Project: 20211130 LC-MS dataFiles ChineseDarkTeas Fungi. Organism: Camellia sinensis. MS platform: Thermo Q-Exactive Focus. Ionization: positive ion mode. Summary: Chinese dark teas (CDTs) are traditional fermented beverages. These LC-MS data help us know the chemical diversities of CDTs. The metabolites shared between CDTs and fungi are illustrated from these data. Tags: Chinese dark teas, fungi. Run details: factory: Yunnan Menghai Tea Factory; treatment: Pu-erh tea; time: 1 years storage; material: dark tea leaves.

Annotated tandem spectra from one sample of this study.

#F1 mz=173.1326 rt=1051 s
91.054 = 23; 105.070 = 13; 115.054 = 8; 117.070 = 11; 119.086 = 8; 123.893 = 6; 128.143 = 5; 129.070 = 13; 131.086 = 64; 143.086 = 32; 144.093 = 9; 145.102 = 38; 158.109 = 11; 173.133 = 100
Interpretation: Ion formula C13H17+; adduct and structure open. Estimated probability 1.00.
Peak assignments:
- m/z 91.054 C7H7+ (C6H10 lost)
- m/z 105.070 C8H9+ (C5H8 lost)
- m/z 115.054 C9H7+ (C4H10 lost)
- m/z 117.070 C9H9+ (C4H8 lost)
- m/z 119.086 C9H11+ (C4H6 lost)
- m/z 129.070 C10H9+ (C3H8 lost)
- m/z 131.086 C10H11+ (C3H6 lost)
- m/z 143.086 C11H11+ (C2H6 lost)
- m/z 144.093 C11H12+•
- m/z 145.102 C11H13+ (C2H4 lost)
- m/z 158.109 C12H14+•
- m/z 173.133 precursor

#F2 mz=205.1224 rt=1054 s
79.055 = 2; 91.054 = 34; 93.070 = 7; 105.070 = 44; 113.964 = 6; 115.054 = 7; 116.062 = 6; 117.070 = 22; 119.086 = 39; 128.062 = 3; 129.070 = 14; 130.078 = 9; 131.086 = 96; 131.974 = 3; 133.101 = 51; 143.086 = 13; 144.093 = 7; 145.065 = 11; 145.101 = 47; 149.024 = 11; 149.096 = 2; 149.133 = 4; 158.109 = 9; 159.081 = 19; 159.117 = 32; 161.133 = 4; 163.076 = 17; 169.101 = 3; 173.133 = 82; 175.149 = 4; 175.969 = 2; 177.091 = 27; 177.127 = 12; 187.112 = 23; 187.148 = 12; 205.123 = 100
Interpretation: Ion formula C13H17O2+; adduct and structure open. Estimated probability 1.00.
Peak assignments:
- m/z 91.054 C7H7+
- m/z 93.070 C7H9+
- m/z 105.070 C8H9+
- m/z 115.054 C9H7+ (C4H10O2 lost)
- m/z 117.070 C9H9+ (C4H8O2 lost)
- m/z 119.086 C9H11+ (C4H6O2 lost)
- m/z 129.070 C10H9+ (C3H8O2 lost)
- m/z 131.086 C10H11+ (C3H6O2 lost)
- m/z 133.101 C10H13+ (C3H4O2 lost)
- m/z 143.086 C11H11+ (C2H6O2 lost)
- m/z 145.065 C10H9O+ (C3H8O lost)
- m/z 145.101 C11H13+ (C2H4O2 lost)
- m/z 159.081 C11H11O+ (C2H6O lost)
- m/z 159.117 C12H15+ (CH2O2 lost)
- m/z 161.133 C12H17+ (CO2 lost)
- m/z 163.076 C10H11O2+ (C3H6 lost)
- m/z 177.091 C11H13O2+ (C2H4 lost)
- m/z 177.127 C12H17O+ (CO lost)
- m/z 187.112 C13H15O+ (H2O lost)
- m/z 205.123 precursor

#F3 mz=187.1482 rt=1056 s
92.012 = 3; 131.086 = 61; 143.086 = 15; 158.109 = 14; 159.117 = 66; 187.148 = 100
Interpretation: Ion formula C14H19+; adduct and structure open. Estimated probability 0.99.
Peak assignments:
- m/z 131.086 C10H11+ (C4H8 lost)
- m/z 143.086 C11H11+ (C3H8 lost)
- m/z 158.109 C12H14+•
- m/z 159.117 C12H15+ (C2H4 lost)
- m/z 187.148 precursor
